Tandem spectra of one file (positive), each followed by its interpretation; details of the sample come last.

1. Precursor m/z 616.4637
strong (>30%): 117.0912 [C6H13O2+] 175.1332 [C9H19O3+]
medium (5-30%): 99.0806 [C6H11O+] 115.0755 [C6H11O2+] 233.1750 [C12H25O4+]
weak (<5%): 101.0963 291.2176 [C15H31O5+]
Call: PPG (10), CC(O)COC(C)COC(C)COC(C)COC(C)COC(C)COC(C)COC(C)COC(C)COC(C)CO or a close isomer (C30H62O11, [M+NH4]+). Class: Organooxygen compounds. Estimated probability 0.95. Retention time: 555 s.
Structure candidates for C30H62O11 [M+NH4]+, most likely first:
- 48% PPG (10), CC(O)COC(C)COC(C)COC(C)COC(C)COC(C)COC(C)COC(C)COC(C)COC(C)CO
- 10% CC(O)COC(C)COC(C)COC(C)COC(C)COCC(C)OCC(C)OCC(C)OCC(C)OCC(C)O
- 42% other

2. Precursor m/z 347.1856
strong (>30%): 95.0856 [C7H11+] 119.0856 [C9H11+] 123.0806 [C8H11O+] 135.0806 [C9H11O+] 283.1695 [C19H23O2+] 329.1748 [C20H25O4+] 347.1847 [precursor]
medium (5-30%): 107.0857 [C8H11+] 133.1014 [C10H13+] 145.1013 [C11H13+] 157.1014 [C12H13+] 159.1171 [C12H15+] 287.1645 [C18H23O3+] 329.2116
Call: The ion is C20H27O5+. Estimated probability 1.00. Retention time: 538 s.

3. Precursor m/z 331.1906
strong (>30%): 313.1802 [C20H25O3+] 331.1907 [precursor]
medium (5-30%): 81.0701 [C6H9+] 95.0856 [C7H11+] 107.0856 [C8H11+] 109.1014 [C8H13+] 121.1013 [C9H13+] 123.0806 [C8H11O+] 133.1014 [C10H13+] 171.1170 [C13H15+] 271.1699 [C18H23O2+] 285.1853 [C19H25O2+] 295.1701 [C20H23O2+] 313.2173
Call: The ion is C20H27O4+. Estimated probability 1.00. Retention time: 561 s.

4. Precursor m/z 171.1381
strong (>30%): 99.0806 [C6H11O+] 139.1119 [C9H15O+] 171.1380 [precursor]
medium (5-30%): 79.0545 [C6H7+] 81.0701 [C6H9+] 83.0494 [C5H7O+] 83.0858 [C6H11+] 93.0700 [C7H9+] 95.0857 [C7H11+] 97.0649 [C6H9O+] 100.1122 111.0806 [C7H11O+] 111.1170 [C8H15+] 121.1014 [C9H13+]
Call: C10H19O2+; most likely C10H18O2 as [M+H]+. No structure assigned. Estimated probability 0.96. Retention time: 555 s.

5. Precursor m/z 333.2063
strong (>30%): 95.0856 [C7H11+] 107.0857 [C8H11+] 297.1855 [C20H25O2+] 315.1963 [C20H27O3+] 333.2061 [precursor]
medium (5-30%): 109.1015 [C8H13+] 119.0855 [C9H11+] 121.1013 [C9H13+] 123.0804 [C8H11O+] 133.1015 [C10H13+] 159.1171 [C12H15+] 269.1893 [C19H25O+] 273.1857 [C18H25O2+] 315.1595
Call: C20H29O4+; most likely C20H28O4 as [M+H]+. No structure assigned. Estimated probability 0.87. Retention time: 553 s.

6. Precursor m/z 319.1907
strong (>30%): 81.0701 [C6H9+] 95.0856 [C7H11+] 107.0857 [C8H11+] 109.1013 [C8H13+] 119.0857 [C9H11+] 121.1012 [C9H13+] 133.1012 [C10H13+] 145.1012 [C11H13+] 159.1170 [C12H15+] 171.1172 [C13H15+] 301.1803 [C19H25O3+] 319.1902 [precursor]
medium (5-30%): 93.0700 [C7H9+] 273.1853 [C18H25O2+]
Call: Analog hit: 3,8,12,16-tetramethyl-7,18-dioxatricyclo[13.3.0.06,8]octadeca-2,11,15-trien-17-one | CC1=CCCC2(C)OC2CCC(C)=CC2OC(=O)C(C)=C2CC1 | [M+H]+ | delta +1.9793 | +O -CH2. That gives C19H26O4 ([M+H]+). Treat the relationship as a lead only. Retention time: 549 s.

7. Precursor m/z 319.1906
strong (>30%): 95.0857 [C7H11+] 107.0857 [C8H11+] 121.1014 [C9H13+] 145.1016 [C11H13+] 301.1802 [C19H25O3+] 319.1905 [precursor]
medium (5-30%): 93.0700 [C7H9+] 109.1013 [C8H13+] 119.0857 [C9H11+] 157.1014 [C12H13+] 171.1172 [C13H15+] 273.1853 [C18H25O2+] 283.1697 [C19H23O2+] 301.2164
Call: The ion is C19H27O4+. Estimated probability 1.00. Retention time: 538 s.

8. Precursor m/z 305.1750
strong (>30%): 107.0857 [C8H11+] 163.0756 [C10H11O2+] 227.1434 [C16H19O+] 287.1646 [C18H23O3+] 287.2006 305.1747 [precursor]
medium (5-30%): 81.0702 [C6H9+] 95.0856 [C7H11+] 109.0650 [C7H9O+] 121.1013 [C9H13+] 133.1012 [C10H13+] 159.1171 [C12H15+] 245.1542 [C16H21O2+] 259.1698 [C17H23O2+]
Call: The ion is C18H25O4+. Estimated probability 1.00. Retention time: 558 s.

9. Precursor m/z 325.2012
strong (>30%): 109.0650 [C7H9O+] 121.1013 [C9H13+] 123.0806 [C8H11O+] 139.1119 [C9H15O+] 163.1120 [C11H15O+] 169.0862 [C9H13O3+] 267.1595 [C15H23O4+]
medium (5-30%): 97.0649 [C6H9O+] 105.0337 [C7H5O+] 119.0857 [C9H11+] 141.0911 [C8H13O2+] 145.1014 [C11H13+] 185.1327 203.1433 [C14H19O+]
Call: The ion is C18H29O5+. Estimated probability 0.99. Retention time: 545 s.

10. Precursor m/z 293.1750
strong (>30%): 95.0857 [C7H11+] 97.0649 [C6H9O+] 107.0857 [C8H11+] 109.1013 [C8H13+] 119.0857 [C9H11+] 121.1013 [C9H13+] 123.0806 [C8H11O+] 133.1013 [C10H13+] 153.0548 [C8H9O3+] 159.1171 [C12H15+] 173.1328 [C13H17+] 247.1695 [C16H23O2+] 275.1648 [C17H23O3+] 293.1754 [precursor]
Call: The ion is C17H25O4+. Estimated probability 1.00. Retention time: 541 s.

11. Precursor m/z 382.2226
strong (>30%): 287.1647 [C18H23O3+] 301.1802 [C19H25O3+] 319.1911 [C19H27O4+] 329.1750 [C20H25O4+] 333.1698 [C19H25O5+] 347.1856 [C20H27O5+] 365.1965 [C20H29O6+]
medium (5-30%): 95.0857 [C7H11+] 97.0649 [C6H9O+] 107.0856 [C8H11+] 109.1013 [C8H13+] 305.1754 [C18H25O4+] 315.1596 [C19H23O4+] 347.2232
Call: C20H32NO6+; most likely C20H28O6 as [M+NH4]+. No structure assigned. Estimated probability 0.96. Retention time: 541 s.

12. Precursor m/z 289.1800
strong (>30%): 271.1702 [C18H23O2+] 289.1803 [precursor]
medium (5-30%): 81.0701 [C6H9+] 95.0856 [C7H11+] 109.1012 [C8H13+] 119.0855 [C9H11+] 121.1012 [C9H13+] 145.1014 [C11H13+] 149.0599 [C9H9O2+] 171.1168 [C13H15+] 173.0963 [C12H13O+] 187.1119 229.1226 243.1749 [C17H23O+]
Call: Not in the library, but it fragments like 3,8,12,16-tetramethyl-7,18-dioxatricyclo[13.3.0.06,8]octadeca-2,11,15-trien-17-one (CC1=CCCC2(C)OC2CCC(C)=CC2OC(=O)C(C)=C2CC1) offset by -28.0313 = -C2H4. That gives C18H24O3 ([M+H]+). The link is tentative. Retention time: 545 s.

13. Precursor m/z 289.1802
strong (>30%): 229.1229 [C15H17O2+] 271.1700 [C18H23O2+] 289.1806 [precursor]
medium (5-30%): 95.0857 [C7H11+] 121.1012 [C9H13+] 123.0806 [C8H11O+] 145.1014 [C11H13+] 159.1171 [C12H15+] 171.1171 [C13H15+] 185.1330 [C14H17+] 187.1119 [C13H15O+] 211.1483 [C16H19+] 229.1592 [C16H21O+] 271.1339
Call: The ion is C18H25O3+. Estimated probability 0.98. Retention time: 554 s.

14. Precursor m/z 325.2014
strong (>30%): 109.0650 [C7H9O+] 121.1013 [C9H13+] 123.0806 [C8H11O+] 139.1120 [C9H15O+] 163.1119 [C11H15O+] 169.0863 [C9H13O3+] 267.1594 [C15H23O4+] 289.2167 307.2276
medium (5-30%): 81.0701 [C6H9+] 95.0857 [C7H11+] 109.1014 [C8H13+] 119.0857 [C9H11+] 185.1327
Call: The ion is C18H29O5+. Estimated probability 0.99. Retention time: 540 s.

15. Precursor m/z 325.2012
strong (>30%): 109.0649 [C7H9O+] 121.1013 [C9H13+] 123.0806 [C8H11O+] 139.1119 [C9H15O+] 163.1119 [C11H15O+] 169.0862 [C9H13O3+] 267.1594 [C15H23O4+]
medium (5-30%): 81.0701 [C6H9+] 107.0857 [C8H11+] 109.1013 [C8H13+] 119.0856 [C9H11+] 141.0912 [C8H13O2+] 185.1327 203.1433 [C14H19O+]
Call: The ion is C18H29O5+. Estimated probability 0.99. Retention time: 559 s.

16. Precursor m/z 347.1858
strong (>30%): 97.0650 [C6H9O+] 159.1172 [C12H15+] 255.1746 [C18H23O+] 301.1809 [C19H25O3+] 347.1851 [precursor]
medium (5-30%): 119.0858 [C9H11+] 145.1014 [C11H13+] 157.1014 [C12H13+] 171.1170 [C13H15+] 183.1168 [C14H15+] 187.1120 [C13H15O+] 283.1699 [C19H23O2+] 329.1750 [C20H25O4+] 329.2119
Call: The ion is C20H27O5+. Estimated probability 1.00. Retention time: 555 s.

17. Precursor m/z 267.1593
strong (>30%): 81.0701 [C6H9+] 95.0856 [C7H11+] 105.0336 [C7H5O+] 109.0649 [C7H9O+] 119.0858 [C9H11+] 121.1013 [C9H13+] 123.0805 [C8H11O+] 133.1013 [C10H13+] 163.0757 [C10H11O2+] 169.0862 [C9H13O3+] 189.1279 [C13H17O+] 249.1492 [C15H21O3+] 249.1855 267.1598 [precursor]
Call: The ion is C15H23O4+. Estimated probability 1.00. Possibly an in-source product of scan 15. Retention time: 559 s.

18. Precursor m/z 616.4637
strong (>30%): 117.0912 [C6H13O2+] 175.1331 [C9H19O3+]
medium (5-30%): 115.0756 [C6H11O2+] 233.1750 [C12H25O4+]
weak (<5%): 81.0702 99.0808 [C6H11O+] 101.0965 291.2166 [C15H31O5+]
Call: PPG (10), CC(O)COC(C)COC(C)COC(C)COC(C)COC(C)COC(C)COC(C)COC(C)COC(C)CO or a close isomer (C30H62O11, [M+NH4]+). Class: Organooxygen compounds. Estimated probability 0.92. Retention time: 550 s.
Structure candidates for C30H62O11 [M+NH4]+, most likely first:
- 47% PPG (10), CC(O)COC(C)COC(C)COC(C)COC(C)COC(C)COC(C)COC(C)COC(C)COC(C)CO
- 10% CC(O)COC(C)COC(C)COC(C)COC(C)COCC(C)OCC(C)OCC(C)OCC(C)OCC(C)O
- 43% other

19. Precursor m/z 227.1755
strong (>30%): 100.1122 [C6H14N+] 209.1654 [C12H21N2O+] 227.1759 [precursor]
weak (<5%): 83.0858 [C6H11+]
Call: The ion is C12H23N2O2+. Estimated probability 1.00. Retention time: 558 s.

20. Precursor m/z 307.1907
strong (>30%): 95.0855 [C7H11+] 107.0856 [C8H11+] 109.0650 [C7H9O+] 109.1013 [C8H13+] 115.1119 119.0858 [C9H11+] 121.1014 [C9H13+] 123.0806 [C8H11O+] 133.1014 [C10H13+] 159.1173 [C12H15+] 173.1539 271.1698 [C18H23O2+] 289.1804 [C18H25O3+] 307.1900 [precursor]
Call: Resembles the [M+H]+ spectrum of parthenolide (C=C1C(=O)OC2C1CCC(C)=CCCC1(C)OC21, m/z 249.1485); the precursor differs by +C3H6O. So [M+H]+ of C18H26O4. The scaffold is a hypothesis. Retention time: 555 s.

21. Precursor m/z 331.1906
strong (>30%): 135.0806 [C9H11O+] 313.1802 [C20H25O3+] 331.1903 [precursor]
medium (5-30%): 81.0701 [C6H9+] 93.0701 [C7H9+] 95.0856 [C7H11+] 107.0856 [C8H11+] 119.0856 [C9H11+] 121.1012 [C9H13+] 123.0807 [C8H11O+] 133.1012 [C10H13+] 153.0913 [C9H13O2+] 271.1698 [C18H23O2+] 285.1850 [C19H25O2+]
Call: The ion is C20H27O4+. Estimated probability 1.00. Retention time: 537 s.

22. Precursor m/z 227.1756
strong (>30%): 100.1122 [C6H14N+] 227.1771 [precursor]
medium (5-30%): 107.0856 [C8H11+] 135.0806 [C9H11O+] 209.1654 [C12H21N2O+]
weak (<5%): 83.0858 [C6H11+] 163.0756 209.0968
Call: The ion is C12H23N2O2+. Estimated probability 1.00. Retention time: 541 s.

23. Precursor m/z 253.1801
strong (>30%): 95.0492 [C6H7O+] 127.0755 [C7H11O2+] 193.1226 [C12H17O2+]
medium (5-30%): 81.0701 [C6H9+] 87.0442 [C4H7O2+] 105.0700 [C8H9+] 107.0856 [C8H11+] 109.1013 [C8H13+] 119.0857 [C9H11+] 121.1013 [C9H13+] 133.1013 [C10H13+] 137.0963 [C9H13O+] 151.1118 [C10H15O+] 235.1695 [C15H23O2+]
Call: C15H25O3+; most likely C15H24O3 as [M+H]+. No structure assigned. Estimated probability 0.86. Retention time: 542 s.

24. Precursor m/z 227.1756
strong (>30%): 100.1122 [C6H14N+] 209.1653 [C12H21N2O+] 227.1759 [precursor]
weak (<5%): 83.0858 [C6H11+] 91.0543 [C7H7+] 92.0576 107.0855
Call: The ion is C12H23N2O2+. Estimated probability 1.00. Retention time: 547 s.

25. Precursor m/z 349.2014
strong (>30%): 107.0856 [C8H11+] 257.1541 [C17H21O2+] 285.1847 [C19H25O2+] 313.1800 [C20H25O3+] 331.1911 [C20H27O4+] 349.2005 [precursor]
medium (5-30%): 95.0857 [C7H11+] 109.1014 [C8H13+] 119.0858 [C9H11+] 121.1013 [C9H13+] 123.0806 [C8H11O+] 159.1172 [C12H15+] 229.1230 [C15H17O2+] 271.1695 [C18H23O2+]
Call: The ion is C20H29O5+. Estimated probability 1.00. Retention time: 541 s.

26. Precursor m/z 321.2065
strong (>30%): 95.0856 [C7H11+] 107.0856 [C8H11+] 119.0857 [C9H11+] 121.1013 [C9H13+] 123.0806 [C8H11O+] 159.1171 [C12H15+] 189.1277 [C13H17O+] 219.1382 [C14H19O2+] 257.1901 [C18H25O+] 259.2059 [C18H27O+] 275.2007 [C18H27O2+] 303.1595 303.1956 [C19H27O3+] 321.2054 [precursor]
Call: C19H29O4+; most likely C19H28O4 as [M+H]+. No structure assigned. Estimated probability 0.84. Retention time: 558 s.

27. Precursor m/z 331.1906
strong (>30%): 95.0856 [C7H11+] 121.1013 [C9H13+] 171.1170 [C13H15+] 271.1697 [C18H23O2+] 295.2277 313.1802 [C20H25O3+] 331.1901 [precursor]
medium (5-30%): 81.0701 [C6H9+] 107.0856 [C8H11+] 113.0962 [C7H13O+] 119.0856 [C9H11+] 147.1170 [C11H15+] 277.2170 285.1853 [C19H25O2+]
Call: The ion is C20H27O4+. Estimated probability 1.00. Retention time: 554 s.

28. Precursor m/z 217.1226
strong (>30%): 157.1015 [C12H13+] 199.1121 [C14H15O+] 217.1227 [precursor]
medium (5-30%): 77.0059 83.0858 [C6H11+] 91.0213 97.1013 [C7H13+] 111.0442 [C6H7O2+] 111.1170 119.0527 143.0857 [C11H11+] 171.1170 [C13H15+] 175.1121 [C12H15O+] 189.1276 [C13H17O+]
Call: The ion is C14H17O2+. Estimated probability 0.99. Retention time: 549 s.

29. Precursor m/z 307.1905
strong (>30%): 81.0701 [C6H9+] 93.0700 [C7H9+] 95.0856 [C7H11+] 107.0856 [C8H11+] 109.1013 [C8H13+] 117.0369 121.1013 [C9H13+] 135.1169 [C10H15+] 137.1326 [C10H17+] 177.1639 [C13H21+] 227.1467
medium (5-30%): 77.0059 123.1169 [C9H15+] 289.1803 [C18H25O3+]
Call: The ion is C18H27O4+. Estimated probability 1.00. Retention time: 549 s.

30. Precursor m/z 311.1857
strong (>30%): 95.0856 [C7H11+] 97.0649 [C6H9O+] 101.0598 [C5H9O2+] 107.0857 [C8H11+] 109.0649 [C7H9O+] 109.1014 [C8H13+] 119.0857 [C9H11+] 121.1013 [C9H13+] 123.0806 [C8H11O+] 129.0548 [C6H9O3+] 137.0963 [C9H13O+] 139.0756 [C8H11O2+] 159.1169 [C12H15+] 233.1541 [C15H21O2+]
Call: The ion is C17H27O5+. Estimated probability 0.99. Retention time: 542 s.

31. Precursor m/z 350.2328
strong (>30%): 109.1013 [C8H13+] 121.1013 [C9H13+] 163.1119 [C11H15O+] 207.1019 [C12H15O3+] 225.1123 [C12H17O4+] 315.1962 [C20H27O3+]
medium (5-30%): 133.1014 [C10H13+] 161.0964 [C11H13O+] 179.1071 [C11H15O2+] 181.1225 [C11H17O2+] 287.2012 [C19H27O2+] 297.1851 [C20H25O2+] 333.2072 [C20H29O4+] 350.2357 [precursor]
Call: C20H32NO4+; most likely C20H28O4 as [M+NH4]+. No structure assigned. Estimated probability 0.99. Retention time: 559 s.

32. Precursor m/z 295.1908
strong (>30%): 107.0857 [C8H11+] 121.1013 [C9H13+] 123.0807 [C8H11O+] 131.0858 [C10H11+] 149.0236 [C8H5O3+] 149.0963 [C10H13O+] 277.1805 [C17H25O3+]
medium (5-30%): 93.0701 [C7H9+] 95.0856 [C7H11+] 105.0700 [C8H9+] 109.0650 [C7H9O+] 109.1014 [C8H13+] 167.1069 [C10H15O2+] 295.1909 [precursor]
Call: The ion is C17H27O4+. Estimated probability 1.00. Retention time: 558 s.

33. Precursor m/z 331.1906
strong (>30%): 109.1013 [C8H13+] 111.1170 [C8H15+] 159.0807 [C11H11O+] 313.1802 [C20H25O3+] 331.1906 [precursor]
medium (5-30%): 95.0857 [C7H11+] 185.0962 [C13H13O+] 203.0706 [C12H11O3+] 225.1642 [C17H21+] 267.1749 [C19H23O+] 269.1902 [C19H25O+] 271.1695 [C18H23O2+] 285.1855 [C19H25O2+] 295.1700 [C20H23O2+]
Call: The ion is C20H27O4+. Estimated probability 1.00. Retention time: 545 s.

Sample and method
Source given for the study: environmental samples
Instrument: Q Exactive
Study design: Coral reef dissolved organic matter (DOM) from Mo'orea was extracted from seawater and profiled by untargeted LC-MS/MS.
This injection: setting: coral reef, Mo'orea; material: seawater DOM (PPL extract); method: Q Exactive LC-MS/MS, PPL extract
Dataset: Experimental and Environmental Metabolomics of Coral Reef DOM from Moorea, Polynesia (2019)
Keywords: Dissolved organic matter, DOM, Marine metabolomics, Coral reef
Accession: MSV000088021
